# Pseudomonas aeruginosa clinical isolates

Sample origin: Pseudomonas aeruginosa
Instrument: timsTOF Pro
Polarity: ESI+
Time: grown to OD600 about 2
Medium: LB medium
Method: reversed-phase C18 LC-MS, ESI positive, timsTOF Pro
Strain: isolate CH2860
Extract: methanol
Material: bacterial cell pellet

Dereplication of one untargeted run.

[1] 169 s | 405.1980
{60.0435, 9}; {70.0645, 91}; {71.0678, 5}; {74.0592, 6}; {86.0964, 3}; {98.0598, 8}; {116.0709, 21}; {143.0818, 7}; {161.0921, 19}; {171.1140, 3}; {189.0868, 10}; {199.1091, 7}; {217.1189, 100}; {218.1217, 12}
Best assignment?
C16H29N4O8+; most likely C16H28N4O8 as [M+H]+. No structure assigned. Class: Polypeptides. Confidence 1.00.
Assigned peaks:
  70.0645: C4H8N+
  98.0598: C5H8NO+
  116.0709: C5H10NO2+
  143.0818: C6H11N2O2+
  161.0921: C6H13N2O3+
  189.0868: C7H13N2O4+
  217.1189: C9H17N2O4+ (loss of C7H12N2O4)
Ranked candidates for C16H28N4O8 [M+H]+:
  CC(O)C(NC(=O)C1CCCN1C(=O)C(NC(=O)C(N)CO)C(C)O)C(=O)O (in silico), p=0.18
  something else, p=0.82

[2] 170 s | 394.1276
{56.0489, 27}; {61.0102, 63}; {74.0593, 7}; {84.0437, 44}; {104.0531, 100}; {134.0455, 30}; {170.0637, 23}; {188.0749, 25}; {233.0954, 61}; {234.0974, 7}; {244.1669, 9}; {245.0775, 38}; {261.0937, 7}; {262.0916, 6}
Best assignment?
C14H24N3O8S+; most likely C14H23N3O8S as [M+H]+. No structure assigned. Confidence 0.97.
Assigned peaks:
  56.0489: C3H6N+
  61.0102: C2H5S+
  74.0593: C3H8NO+
  84.0437: C4H6NO+
  104.0531: C4H10NS+
  134.0455: C4H8NO4+
  170.0637: C8H12NOS+
  188.0749: C8H14NO2S+
  233.0954: C9H17N2O3S+ (loss of C5H7NO5)
  245.0775: C9H13N2O6+ (loss of C5H11NO2S)
  262.0916: C10H16NO7+ (loss of C4H8N2OS)
Ranked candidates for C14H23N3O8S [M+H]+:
  Met-Glu-Asp, CSCCC(N)C(=O)NC(CCC(=O)O)C(=O)NC(CC(=O)O)C(=O)O, p=0.47
  something else, p=0.53

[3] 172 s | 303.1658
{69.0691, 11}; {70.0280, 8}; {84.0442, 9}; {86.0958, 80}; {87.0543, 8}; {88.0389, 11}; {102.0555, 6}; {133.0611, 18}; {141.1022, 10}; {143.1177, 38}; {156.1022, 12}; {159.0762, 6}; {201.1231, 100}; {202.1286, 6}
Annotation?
C12H23N4O5+; most likely C12H22N4O5 as [M+H]+. No structure assigned. Confidence 0.99.
Assigned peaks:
  69.0691: C5H9+
  70.0280: C3H4NO+
  84.0442: C4H6NO+
  86.0958: C5H12N+
  88.0389: C3H6NO2+
  102.0555: C4H8NO2+
  133.0611: C4H9N2O3+ (loss of C8H14N2O2)
  141.1022: C7H13N2O+ (loss of C5H10N2O4)
  143.1177: C7H15N2O+ (loss of C5H8N2O4)
  156.1022: C8H14NO2+ (loss of C4H9N3O3)
  159.0762: C6H11N2O3+ (loss of C6H12N2O2)
  201.1231: C9H17N2O3+ (loss of C3H6N2O2)

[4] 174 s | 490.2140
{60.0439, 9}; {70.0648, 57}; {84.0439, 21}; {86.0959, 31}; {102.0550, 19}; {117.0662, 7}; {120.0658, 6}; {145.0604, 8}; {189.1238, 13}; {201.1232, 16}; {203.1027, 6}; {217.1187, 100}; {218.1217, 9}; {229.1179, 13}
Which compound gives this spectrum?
C19H32N5O10+; most likely C19H31N5O10 as [M+H]+. No structure assigned. Class: Polypeptides. Confidence 0.96.
Assigned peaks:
  60.0439: C2H6NO+
  70.0648: C4H8N+
  84.0439: C4H6NO+
  86.0959: C5H12N+
  102.0550: C4H8NO2+
  117.0662: C4H9N2O2+
  120.0658: C4H10NO3+
  145.0604: C5H9N2O3+
  189.1238: C8H17N2O3+
  201.1232: C9H17N2O3+
  203.1027: C8H15N2O4+
  217.1187: C9H17N2O4+
  229.1179: C10H17N2O4+

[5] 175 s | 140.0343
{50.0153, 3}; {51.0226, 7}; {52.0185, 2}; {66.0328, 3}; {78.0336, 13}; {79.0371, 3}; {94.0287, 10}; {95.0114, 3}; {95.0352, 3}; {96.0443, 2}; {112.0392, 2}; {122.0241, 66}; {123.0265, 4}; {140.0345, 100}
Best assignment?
Neutral formula C6H5NO3 ([M+H]+); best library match 6-hydroxynicotinate, SMILES O=C(O)c1ccc(O)nc1. Isomers are not excluded.
Assigned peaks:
  51.0226: C4H3+ (loss of C2H3NO3)
  52.0185: C3H2N+ (loss of C3H4O3)
  78.0336: C5H4N+ (loss of CH2O3)
  94.0287: C5H4NO+ (loss of CH2O2)
  122.0241: C6H4NO2+ (loss of H2O)
  140.0345: C6H6NO3+ precursor

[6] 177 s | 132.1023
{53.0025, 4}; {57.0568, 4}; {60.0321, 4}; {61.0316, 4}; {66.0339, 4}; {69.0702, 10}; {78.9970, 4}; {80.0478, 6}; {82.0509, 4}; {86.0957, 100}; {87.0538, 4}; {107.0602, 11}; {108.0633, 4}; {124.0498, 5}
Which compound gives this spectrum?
The ion is C6H14NO2+. Possibly formed in the source. Confidence 0.98.
Assigned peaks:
  66.0339: C4H4N+ (loss of C2H10O2)
  69.0702: C5H9+ (loss of CH5NO2)
  86.0957: C5H12N+ (loss of CH2O2)

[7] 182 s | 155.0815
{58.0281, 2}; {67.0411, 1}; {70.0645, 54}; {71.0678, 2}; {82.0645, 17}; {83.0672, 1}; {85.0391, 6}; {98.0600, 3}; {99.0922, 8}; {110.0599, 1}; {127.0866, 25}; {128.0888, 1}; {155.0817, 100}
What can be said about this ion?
The ion is C7H11N2O2+. Class: Carboxylic acids and derivatives. Possibly formed in the source. Confidence 1.00.
Assigned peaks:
  70.0645: C4H8N+ (loss of C3H3NO2)
  82.0645: C5H8N+ (loss of C2H3NO2)
  85.0391: C3H5N2O+ (loss of C4H6O)
  98.0600: C5H8NO+ (loss of C2H3NO)
  99.0922: C5H11N2+ (loss of C2O2)
  127.0866: C6H11N2O+ (loss of CO)
  155.0817: C7H11N2O2+ precursor

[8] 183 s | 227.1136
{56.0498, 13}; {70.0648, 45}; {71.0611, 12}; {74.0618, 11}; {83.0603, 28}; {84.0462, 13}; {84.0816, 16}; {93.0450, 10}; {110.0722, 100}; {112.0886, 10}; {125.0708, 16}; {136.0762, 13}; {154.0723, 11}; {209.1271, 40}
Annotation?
C9H15N4O3+; most likely C9H14N4O3 as [M+H]+. No structure assigned. Class: Carboxylic acids and derivatives. Confidence 0.96.
Assigned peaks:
  56.0498: C3H6N+ (loss of C6H9N3O3)
  70.0648: C4H8N+ (loss of C5H7N3O3)
  71.0611: C3H7N2+ (loss of C6H8N2O3)
  83.0603: C4H7N2+ (loss of C5H8N2O3)
  84.0816: C5H10N+ (loss of C4H5N3O3)
  93.0450: C5H5N2+ (loss of C4H10N2O3)
  110.0722: C5H8N3+ (loss of C4H7NO3)
  125.0708: C6H9N2O+ (loss of C3H6N2O2)
  136.0762: C8H10NO+ (loss of CH5N3O2)

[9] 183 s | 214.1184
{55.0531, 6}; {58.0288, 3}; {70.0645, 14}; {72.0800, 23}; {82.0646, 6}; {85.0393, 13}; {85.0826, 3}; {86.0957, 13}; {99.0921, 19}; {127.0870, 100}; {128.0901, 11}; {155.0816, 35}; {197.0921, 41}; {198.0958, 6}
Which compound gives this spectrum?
C9H16N3O3+; most likely C9H15N3O3 as [M+H]+. No structure assigned. Confidence 0.94.
Assigned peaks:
  70.0645: C4H8N+ (loss of C5H8N2O3)
  72.0800: C4H10N+ (loss of C5H6N2O3)
  82.0646: C5H8N+ (loss of C4H8N2O3)
  85.0393: C3H5N2O+ (loss of C6H11NO2)
  86.0957: C5H12N+ (loss of C4H4N2O3)
  99.0921: C5H11N2+ (loss of C4H5NO3)
  127.0870: C6H11N2O+ (loss of C3H5NO2)
  155.0816: C7H11N2O2+ (loss of C2H5NO)
  197.0921: C9H13N2O3+ (loss of NH3)
Ranked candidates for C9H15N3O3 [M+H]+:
  2-[(2S,5S)-3,6-dioxo-5-propan-2-ylpiperazin-2-yl]acetamide, CC(C)C1NC(=O)C(CC(N)=O)NC1=O (in silico), p=0.19
  something else, p=0.81

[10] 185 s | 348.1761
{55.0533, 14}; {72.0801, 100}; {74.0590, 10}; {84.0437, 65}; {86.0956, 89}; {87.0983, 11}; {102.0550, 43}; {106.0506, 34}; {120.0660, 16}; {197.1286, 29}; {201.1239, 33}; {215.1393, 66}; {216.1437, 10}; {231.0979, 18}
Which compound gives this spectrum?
C14H26N3O7+; most likely C14H25N3O7 as [M+H]+. No structure assigned. Confidence 0.98.
Assigned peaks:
  55.0533: C4H7+
  72.0801: C4H10N+
  84.0437: C4H6NO+
  86.0956: C5H12N+
  102.0550: C4H8NO2+
  106.0506: C3H8NO3+
  120.0660: C4H10NO3+
  197.1286: C10H17N2O2+ (loss of C4H9NO5)
  201.1239: C9H17N2O3+ (loss of C5H9NO4)
  215.1393: C10H19N2O3+ (loss of C4H7NO4)
  231.0979: C9H15N2O5+ (loss of C5H11NO2)

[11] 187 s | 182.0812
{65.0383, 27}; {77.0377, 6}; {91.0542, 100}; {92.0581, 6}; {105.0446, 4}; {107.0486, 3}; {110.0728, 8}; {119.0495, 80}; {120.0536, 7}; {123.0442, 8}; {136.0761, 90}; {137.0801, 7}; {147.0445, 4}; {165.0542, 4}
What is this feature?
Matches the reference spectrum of Tyrosine. Formula C9H11NO3, ion [M+H]+, structure NC(Cc1ccc(O)cc1)C(=O)O. Ambiguous: 3-Hydroxyphenylalanine (NC(Cc1cccc(O)c1)C(=O)O) fits too.
Assigned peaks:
  65.0383: C5H5+ (loss of C4H7NO3)
  77.0377: C6H5+ (loss of C3H7NO3)
  91.0542: C7H7+ (loss of C2H5NO3)
  107.0486: C7H7O+ (loss of C2H5NO2)
  119.0495: C8H7O+ (loss of CH5NO2)
  123.0442: C7H7O2+ (loss of C2H5NO)
  136.0761: C8H10NO+ (loss of CH2O2)
  147.0445: C9H7O2+ (loss of H2O + NH3)
  165.0542: C9H9O3+ (loss of NH3)

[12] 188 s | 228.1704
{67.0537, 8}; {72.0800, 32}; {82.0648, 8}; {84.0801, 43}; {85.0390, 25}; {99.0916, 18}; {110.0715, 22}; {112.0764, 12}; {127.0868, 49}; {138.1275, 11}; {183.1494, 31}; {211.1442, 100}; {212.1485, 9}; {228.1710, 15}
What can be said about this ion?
The ion is C11H22N3O2+. Confidence 0.97.
Assigned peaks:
  67.0537: C5H7+ (loss of C6H15N3O2)
  72.0800: C4H10N+ (loss of C7H12N2O2)
  82.0648: C5H8N+ (loss of C6H14N2O2)
  84.0801: C5H10N+ (loss of C6H12N2O2)
  85.0390: C3H5N2O+ (loss of C8H17NO)
  99.0916: C5H11N2+ (loss of C6H11NO2)
  110.0715: C5H8N3+ (loss of C6H14O2)
  112.0764: C6H10NO+ (loss of C5H12N2O)
  127.0868: C6H11N2O+ (loss of C5H11NO)
  138.1275: C9H16N+ (loss of C2H6N2O2)
  183.1494: C10H19N2O+ (loss of CH3NO)
  211.1442: C11H19N2O2+ (loss of NH3)
  228.1710: C11H22N3O2+ precursor
Ranked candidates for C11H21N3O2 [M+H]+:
  3-(4-aminobutyl)-6-propan-2-ylpiperazine-2,5-dione, CC(C)C1NC(=O)C(CCCCN)NC1=O (in silico), p=0.10
  something else, p=0.90

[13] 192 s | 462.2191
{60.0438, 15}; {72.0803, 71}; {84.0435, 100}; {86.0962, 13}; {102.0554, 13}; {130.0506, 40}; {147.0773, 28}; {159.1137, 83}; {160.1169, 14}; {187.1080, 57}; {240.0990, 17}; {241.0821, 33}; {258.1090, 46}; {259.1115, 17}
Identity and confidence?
C18H32N5O9+; most likely C18H31N5O9 as [M+H]+. No structure assigned. Confidence 0.97.
Assigned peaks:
  60.0438: C2H6NO+
  72.0803: C4H10N+
  84.0435: C4H6NO+
  86.0962: C5H12N+
  102.0554: C4H8NO2+
  130.0506: C5H8NO3+
  147.0773: C5H11N2O3+
  159.1137: C7H15N2O2+
  187.1080: C8H15N2O3+
  240.0990: C10H14N3O4+
  241.0821: C10H13N2O5+
  258.1090: C10H16N3O5+
Ranked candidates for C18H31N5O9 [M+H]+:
  CC(C)C(NC(=O)C(N)CO)C(=O)NC(CCC(=O)O)C(=O)NC(CCC(N)=O)C(=O)O (in silico), p=0.13
  something else, p=0.87

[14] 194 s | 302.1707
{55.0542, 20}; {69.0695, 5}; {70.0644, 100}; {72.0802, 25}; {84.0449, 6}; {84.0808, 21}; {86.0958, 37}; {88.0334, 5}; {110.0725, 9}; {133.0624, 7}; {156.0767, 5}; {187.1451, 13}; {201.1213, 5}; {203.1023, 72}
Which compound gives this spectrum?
C13H24N3O5+; most likely C13H23N3O5 as [M+H]+. No structure assigned. Confidence 0.96.
Assigned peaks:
  55.0542: C4H7+
  69.0695: C5H9+
  70.0644: C4H8N+
  72.0802: C4H10N+
  84.0449: C4H6NO+
  84.0808: C5H10N+
  86.0958: C5H12N+
  156.0767: C6H10N3O2+ (loss of C7H14O3)
  187.1451: C9H19N2O2+ (loss of C4H5NO3)
  203.1023: C8H15N2O4+ (loss of C5H9NO)

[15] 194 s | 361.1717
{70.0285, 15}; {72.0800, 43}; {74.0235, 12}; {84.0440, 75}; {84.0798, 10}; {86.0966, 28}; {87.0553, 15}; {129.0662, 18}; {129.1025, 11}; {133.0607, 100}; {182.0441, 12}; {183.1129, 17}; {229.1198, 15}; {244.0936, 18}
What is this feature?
C14H25N4O7+; most likely C14H24N4O7 as [M+H]+. No structure assigned. Confidence 0.97.
Assigned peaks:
  70.0285: C3H4NO+
  72.0800: C4H10N+
  74.0235: C2H4NO2+
  84.0440: C4H6NO+
  86.0966: C5H12N+
  87.0553: C3H7N2O+
  129.0662: C5H9N2O2+
  129.1025: C6H13N2O+
  133.0607: C4H9N2O3+
  182.0441: C8H8NO4+ (loss of C6H17N3O3)
  183.1129: C9H15N2O2+ (loss of C5H10N2O5)
  244.0936: C9H14N3O5+ (loss of C5H11NO2)

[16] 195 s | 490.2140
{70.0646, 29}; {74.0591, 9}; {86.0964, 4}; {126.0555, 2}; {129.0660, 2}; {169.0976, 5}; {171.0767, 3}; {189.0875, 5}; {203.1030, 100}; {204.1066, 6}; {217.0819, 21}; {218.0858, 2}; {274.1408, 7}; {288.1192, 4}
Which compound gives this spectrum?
C19H32N5O10+; most likely C19H31N5O10 as [M+H]+. No structure assigned. Class: Polypeptides. Confidence 0.98.
Assigned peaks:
  70.0646: C4H8N+
  169.0976: C8H13N2O2+
  189.0875: C7H13N2O4+
  203.1030: C8H15N2O4+
  217.0819: C8H13N2O5+
  274.1408: C11H20N3O5+
  288.1192: C11H18N3O6+

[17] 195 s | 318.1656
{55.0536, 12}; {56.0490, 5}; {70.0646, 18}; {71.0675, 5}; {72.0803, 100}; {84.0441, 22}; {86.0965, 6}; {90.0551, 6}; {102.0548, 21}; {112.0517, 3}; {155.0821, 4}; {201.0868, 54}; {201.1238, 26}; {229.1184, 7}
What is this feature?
C13H24N3O6+; most likely C13H23N3O6 as [M+H]+. No structure assigned. Confidence 0.98.
Assigned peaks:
  55.0536: C4H7+
  56.0490: C3H6N+
  70.0646: C4H8N+
  72.0803: C4H10N+
  84.0441: C4H6NO+
  86.0965: C5H12N+
  90.0551: C3H8NO2+
  102.0548: C4H8NO2+
  155.0821: C7H11N2O2+ (loss of C6H13NO4)
  201.0868: C8H13N2O4+ (loss of C5H11NO2)
  201.1238: C9H17N2O3+ (loss of C4H7NO3)
  229.1184: C10H17N2O4+ (loss of C3H7NO2)
Ranked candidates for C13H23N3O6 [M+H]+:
  Val-Glu-Ala, CC(NC(=O)C(CCC(=O)O)NC(=O)C(N)C(C)C)C(=O)O, p=0.45
  Val-Ala-Glu, CC(NC(=O)C(N)C(C)C)C(=O)NC(CCC(=O)O)C(=O)O, p=0.07
  something else, p=0.48

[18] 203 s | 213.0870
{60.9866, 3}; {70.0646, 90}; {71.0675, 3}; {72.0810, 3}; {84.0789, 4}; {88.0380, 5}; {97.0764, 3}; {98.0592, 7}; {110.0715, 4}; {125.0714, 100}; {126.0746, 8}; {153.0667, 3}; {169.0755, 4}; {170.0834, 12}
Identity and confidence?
C9H13N2O4+; most likely C9H12N2O4 as [M+H]+. No structure assigned. Confidence 0.95.
Assigned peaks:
  70.0646: C4H8N+ (loss of C5H5NO4)
  98.0592: C5H8NO+ (loss of C4H5NO3)
  125.0714: C6H9N2O+ (loss of C3H4O3)
Ranked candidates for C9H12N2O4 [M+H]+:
  O=C(O)CC1NC(=O)C2CCCN2C1=O, p=0.30
  O=C(O)CC1NC(=O)N2CCCC2C1=O (in silico), p=0.03
  something else, p=0.67

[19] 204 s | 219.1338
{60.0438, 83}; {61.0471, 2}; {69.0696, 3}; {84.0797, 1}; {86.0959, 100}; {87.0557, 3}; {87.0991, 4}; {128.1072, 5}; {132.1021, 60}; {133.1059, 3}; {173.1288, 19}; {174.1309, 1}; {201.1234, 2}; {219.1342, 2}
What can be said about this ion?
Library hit: Serylleucine; C9H18N2O4; [M+H]+; C(=O)(O)C(CC(C)C)NC(=O)C(N)CO. Isomers are not excluded.
Assigned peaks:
  60.0438: C2H6NO+ (loss of C7H13NO3)
  86.0959: C5H12N+ (loss of C4H7NO4)
  87.0557: C3H7N2O+ (loss of C6H12O3)
  128.1072: C7H14NO+ (loss of C2H5NO3)
  132.1021: C6H14NO2+ (loss of C3H5NO2)
  173.1288: C8H17N2O2+ (loss of CH2O2)
  201.1234: C9H17N2O3+ (loss of H2O)
  219.1342: C9H19N2O4+ precursor

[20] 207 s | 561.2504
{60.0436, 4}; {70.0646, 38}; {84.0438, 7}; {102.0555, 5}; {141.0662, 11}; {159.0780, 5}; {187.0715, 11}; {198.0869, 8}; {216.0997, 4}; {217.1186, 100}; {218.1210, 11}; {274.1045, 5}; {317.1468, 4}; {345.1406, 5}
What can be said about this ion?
C22H37N6O11+; most likely C22H36N6O11 as [M+H]+. No structure assigned. Confidence 0.99.
Assigned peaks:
  70.0646: C4H8N+
  84.0438: C4H6NO+
  102.0555: C4H8NO2+
  141.0662: C6H9N2O2+
  187.0715: C7H11N2O4+
  198.0869: C8H12N3O3+
  217.1186: C9H17N2O4+
  274.1045: C10H16N3O6+
  317.1468: C12H21N4O6+

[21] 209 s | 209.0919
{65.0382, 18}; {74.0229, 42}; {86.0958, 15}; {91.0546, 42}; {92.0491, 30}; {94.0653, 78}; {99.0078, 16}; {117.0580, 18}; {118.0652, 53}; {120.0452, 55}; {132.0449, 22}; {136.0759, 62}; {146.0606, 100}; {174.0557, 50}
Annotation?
Level 2: Kynurenine | C10H12N2O3 | [M+H]+ | c1(N)ccccc1C(=O)CC(N)C(=O)O.
Assigned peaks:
  74.0229: C2H4NO2+ (loss of C8H9NO)
  91.0546: C7H7+ (loss of C3H6N2O3)
  92.0491: C6H6N+ (piece *c1ccccc1N)
  94.0653: C6H8N+ (piece *c1ccccc1N)
  99.0078: C4H3O3+ (loss of C6H10N2)
  117.0580: C8H7N+•
  118.0652: C8H8N+ (loss of C2H5NO3)
  120.0452: C7H6NO+ (piece *C(=O)c1ccccc1N)
  132.0449: C8H6NO+ (loss of C2H7NO2)
  136.0759: C8H10NO+ (piece *CC(=O)c1ccccc1N)
  146.0606: C9H8NO+ (loss of CH5NO2)
  174.0557: C10H8NO2+ (loss of H2O + NH3)

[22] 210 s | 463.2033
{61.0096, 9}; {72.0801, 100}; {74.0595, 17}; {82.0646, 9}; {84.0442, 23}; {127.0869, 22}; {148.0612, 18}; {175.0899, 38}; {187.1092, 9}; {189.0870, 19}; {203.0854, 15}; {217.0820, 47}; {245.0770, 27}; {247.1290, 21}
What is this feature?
C18H31N4O10+; most likely C18H30N4O10 as [M+H]+. No structure assigned. Class: Polypeptides. Confidence 0.94.
Assigned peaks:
  72.0801: C4H10N+
  74.0595: C3H8NO+
  82.0646: C5H8N+
  84.0442: C4H6NO+
  127.0869: C6H11N2O+
  148.0612: C5H10NO4+
  189.0870: C7H13N2O4+
  203.0854: C16H11+
  217.0820: C8H13N2O5+
  245.0770: C9H13N2O6+
  247.1290: C10H19N2O5+

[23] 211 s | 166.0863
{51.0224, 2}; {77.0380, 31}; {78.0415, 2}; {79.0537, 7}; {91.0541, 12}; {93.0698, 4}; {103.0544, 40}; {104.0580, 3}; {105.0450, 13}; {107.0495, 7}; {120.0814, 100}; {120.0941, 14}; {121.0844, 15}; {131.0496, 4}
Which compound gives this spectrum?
C9H11NO2, seen as [M+H]+. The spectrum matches Phenylalanine, C(c1ccccc1)C(N)C(=O)O (MSI level 2).
Assigned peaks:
  77.0380: C6H5+ phenyl
  79.0537: C6H7+ (piece *c1ccccc1)
  91.0541: C7H7+ benzyl/tropylium
  93.0698: C7H9+ (piece *Cc1ccccc1)
  103.0544: C8H7+ (loss of CH5NO2)
  107.0495: C7H7O+ (loss of C2H5NO)
  120.0814: C8H10N+ phenylalanine immonium

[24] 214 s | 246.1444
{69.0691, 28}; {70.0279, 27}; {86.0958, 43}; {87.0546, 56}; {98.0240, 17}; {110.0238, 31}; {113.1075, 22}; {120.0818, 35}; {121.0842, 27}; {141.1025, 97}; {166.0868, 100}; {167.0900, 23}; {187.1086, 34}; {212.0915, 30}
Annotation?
C10H20N3O4+; most likely C10H19N3O4 as [M+H]+. No structure assigned. Confidence 0.99.
Assigned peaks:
  69.0691: C5H9+ (loss of C5H11N3O4)
  70.0279: C3H4NO+ (loss of C7H16N2O3)
  86.0958: C5H12N+ (loss of C5H8N2O4)
  87.0546: C3H7N2O+ (loss of C7H13NO3)
  98.0240: C4H4NO2+ (loss of C6H16N2O2)
  110.0238: C5H4NO2+ (loss of C5H16N2O2)
  113.1075: C6H13N2+ (loss of C4H7NO4)
  120.0818: C8H10N+ (loss of C2H10N2O4)
  141.1025: C7H13N2O+ (loss of C3H7NO3)
  166.0868: C9H12NO2+ (loss of CH8N2O2)
  187.1086: C8H15N2O3+ (loss of C2H5NO)
Ranked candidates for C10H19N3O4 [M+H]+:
  Asparaginyl-Isoleucine, CCC(C)C(NC(=O)C(N)CC(N)=O)C(=O)O, p=0.08
  Asn-Leu, CC(C)CC(NC(=O)C(N)CC(N)=O)C(=O)O, p=0.06
  something else, p=0.86

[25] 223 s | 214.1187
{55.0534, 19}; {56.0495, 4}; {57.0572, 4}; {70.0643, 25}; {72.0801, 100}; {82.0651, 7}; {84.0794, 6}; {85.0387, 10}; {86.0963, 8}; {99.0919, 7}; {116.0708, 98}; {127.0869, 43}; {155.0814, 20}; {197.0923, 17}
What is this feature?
C9H16N3O3+; most likely C9H15N3O3 as [M+H]+. No structure assigned. Confidence 0.86.
Assigned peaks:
  55.0534: C4H7+ (loss of C5H9N3O3)
  56.0495: C3H6N+ (loss of C6H10N2O3)
  70.0643: C4H8N+ (loss of C5H8N2O3)
  72.0801: C4H10N+ (loss of C5H6N2O3)
  82.0651: C5H8N+ (loss of C4H8N2O3)
  86.0963: C5H12N+ (loss of C4H4N2O3)
  99.0919: C5H11N2+ (loss of C4H5NO3)
  116.0708: C5H10NO2+ (loss of C4H6N2O)
  127.0869: C6H11N2O+ (loss of C3H5NO2)
  155.0814: C7H11N2O2+ (loss of C2H5NO)
  197.0923: C9H13N2O3+ (loss of NH3)
Ranked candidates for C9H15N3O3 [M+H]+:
  2-[(2S,5S)-3,6-dioxo-5-propan-2-ylpiperazin-2-yl]acetamide, CC(C)C1NC(=O)C(CC(N)=O)NC1=O (in silico), p=0.12
  something else, p=0.88

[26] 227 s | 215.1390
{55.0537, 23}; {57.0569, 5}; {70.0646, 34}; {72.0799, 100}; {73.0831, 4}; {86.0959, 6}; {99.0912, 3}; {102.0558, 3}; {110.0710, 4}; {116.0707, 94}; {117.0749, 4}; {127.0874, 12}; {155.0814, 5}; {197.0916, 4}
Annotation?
Putatively Valylproline (C10H18N2O3, [M+H]+): CC(C)C(N)C(=O)N1CCCC1C(=O)O.
Assigned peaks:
  55.0537: C4H7+ (loss of C6H12N2O3)
  70.0646: C4H8N+ pyrrolinium (proline/pyrrolidine immonium)
  72.0799: C4H10N+ valine immonium
  86.0959: C5H12N+ (loss of C5H7NO3)
  116.0707: C5H10NO2+ (piece *N1CCCC1C(=O)O)
  127.0874: C6H11N2O+ (loss of C4H8O2)

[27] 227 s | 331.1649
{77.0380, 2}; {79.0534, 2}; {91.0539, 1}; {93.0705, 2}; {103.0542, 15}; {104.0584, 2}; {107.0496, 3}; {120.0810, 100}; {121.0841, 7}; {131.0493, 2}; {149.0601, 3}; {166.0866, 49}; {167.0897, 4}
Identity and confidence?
The ion is C18H23N2O4+. Confidence 1.00.
Assigned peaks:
  103.0542: C8H7+
  120.0810: C8H10N+
  166.0866: C9H12NO2+ (loss of C9H11NO2)
Ranked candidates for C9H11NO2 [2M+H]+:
  Phenylalanine, NC(Cc1ccccc1)C(=O)O, p=0.30
  something else, p=0.70

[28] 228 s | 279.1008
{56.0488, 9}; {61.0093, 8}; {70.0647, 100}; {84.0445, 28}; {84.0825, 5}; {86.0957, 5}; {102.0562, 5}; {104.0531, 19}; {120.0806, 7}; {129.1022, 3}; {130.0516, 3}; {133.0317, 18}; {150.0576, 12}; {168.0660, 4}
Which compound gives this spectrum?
[M+H]+ of C10H18N2O5S: gamma-Glutamylmethionine, CSCCC(NC(=O)CCC(N)C(=O)O)C(=O)O. Confidence 0.92.
Assigned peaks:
  56.0488: C3H6N+
  70.0647: C4H8N+
  84.0445: C4H6NO+ (loss of C6H13NO4S)
  86.0957: C5H12N+ (loss of C5H7NO5S)
  104.0531: C4H10NS+ (loss of C6H9NO5)
  120.0806: C8H10N+ (loss of C2H9NO5S)
  133.0317: C5H9O2S+ (piece *C(CCSC)C(=O)O)
  150.0576: C5H12NO2S+ (piece *NC(CCSC)C(=O)O)
Ranked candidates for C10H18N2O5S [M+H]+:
  gamma-Glutamylmethionine, CSCCC(NC(=O)CCC(N)C(=O)O)C(=O)O, p=0.92
  something else, p=0.08

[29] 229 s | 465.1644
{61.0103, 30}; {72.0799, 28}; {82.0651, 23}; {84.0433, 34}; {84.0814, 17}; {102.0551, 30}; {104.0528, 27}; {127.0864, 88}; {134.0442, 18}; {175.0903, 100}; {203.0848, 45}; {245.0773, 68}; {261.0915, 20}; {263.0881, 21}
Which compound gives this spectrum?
C17H29N4O9S+; most likely C17H28N4O9S as [M+H]+. No structure assigned. Class: Polypeptides. Confidence 0.92.
Assigned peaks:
  61.0103: C2H5S+
  72.0799: C4H10N+
  82.0651: C5H8N+
  84.0814: C5H10N+
  102.0551: C4H8NO2+
  104.0528: C4H10NS+
  127.0864: C6H11N2O+
  134.0442: C4H8NO4+
  175.0903: C7H15N2OS+
  245.0773: C9H13N2O6+
  261.0915: C10H17N2O4S+
  263.0881: C9H15N2O7+
Ranked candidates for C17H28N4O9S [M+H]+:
  CSCCC(NC(=O)C(C)N)C(=O)NC(CCC(=O)O)C(=O)NC(CC(=O)O)C(=O)O (in silico), p=0.18
  something else, p=0.82

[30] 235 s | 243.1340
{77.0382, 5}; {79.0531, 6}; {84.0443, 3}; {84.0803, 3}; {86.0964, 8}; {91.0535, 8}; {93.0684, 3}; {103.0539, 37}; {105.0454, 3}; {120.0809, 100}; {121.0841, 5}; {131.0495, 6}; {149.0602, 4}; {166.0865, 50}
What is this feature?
The ion is C11H19N2O4+. Confidence 0.99.
Assigned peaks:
  77.0382: C6H5+ (loss of C5H14N2O4)
  86.0964: C5H12N+ (loss of C6H7NO4)
  91.0535: C7H7+ (loss of C4H12N2O4)
  103.0539: C8H7+ (loss of C3H12N2O4)
  120.0809: C8H10N+ (loss of C3H9NO4)
  131.0495: C9H7O+ (loss of C2H12N2O3)
  149.0602: C9H9O2+ (loss of C2H10N2O2)
  166.0865: C9H12NO2+ (loss of C2H7NO2)

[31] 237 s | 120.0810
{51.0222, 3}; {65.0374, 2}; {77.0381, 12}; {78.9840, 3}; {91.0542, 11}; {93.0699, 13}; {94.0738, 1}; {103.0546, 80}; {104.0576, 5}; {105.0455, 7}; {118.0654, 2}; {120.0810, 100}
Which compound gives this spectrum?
The ion is C8H10N+. Possibly formed in the source. Confidence 1.00. May be an in-source fragment of 30.
Assigned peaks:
  77.0381: C6H5+ (loss of C2H5N)
  91.0542: C7H7+ (loss of CH3N)
  93.0699: C7H9+ (loss of HCN)
  103.0546: C8H7+ (loss of NH3)
  120.0810: C8H10N+ precursor

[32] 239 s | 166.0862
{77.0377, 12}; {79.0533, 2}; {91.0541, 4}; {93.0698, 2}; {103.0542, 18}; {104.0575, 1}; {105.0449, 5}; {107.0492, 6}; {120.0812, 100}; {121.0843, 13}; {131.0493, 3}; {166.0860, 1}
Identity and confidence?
Putatively Phenylalanine (C9H11NO2, [M+H]+): NC(Cc1ccccc1)C(=O)O A positional isomer or stereoisomer could give the same spectrum.
Assigned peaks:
  77.0377: C6H5+ (loss of C3H7NO2)
  79.0533: C6H7+ (loss of C3H5NO2)
  91.0541: C7H7+ (loss of C2H5NO2)
  93.0698: C7H9+ (loss of C2H3NO2)
  103.0542: C8H7+ (loss of CH5NO2)
  107.0492: C7H7O+ (loss of C2H5NO)
  120.0812: C8H10N+ (loss of CH2O2)
  166.0860: C9H12NO2+ precursor

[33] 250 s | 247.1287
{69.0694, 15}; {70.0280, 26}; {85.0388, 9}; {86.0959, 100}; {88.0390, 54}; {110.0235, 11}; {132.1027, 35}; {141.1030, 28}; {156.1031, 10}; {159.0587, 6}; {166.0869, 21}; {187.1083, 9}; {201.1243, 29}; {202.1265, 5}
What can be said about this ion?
Tentative: aspartylleucine (C10H18N2O5, [M+H]+), CC(C)CC(NC(=O)C(N)CC(=O)O)C(=O)O, or a close isomer.
Assigned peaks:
  69.0694: C5H9+ (loss of C5H10N2O5)
  70.0280: C3H4NO+ (loss of C7H15NO4)
  85.0388: C3H5N2O+ (loss of C7H14O4)
  86.0959: C5H12N+ (loss of C5H7NO5)
  88.0390: C3H6NO2+ (loss of C7H13NO3)
  110.0235: C5H4NO2+ (loss of C5H15NO3)
  132.1027: C6H14NO2+ (loss of C4H5NO3)
  141.1030: C7H13N2O+ (loss of C3H6O4)
  166.0869: C9H12NO2+ (loss of CH7NO3)
  187.1083: C8H15N2O3+ (loss of C2H4O2)
  201.1243: C9H17N2O3+ (loss of CH2O2)
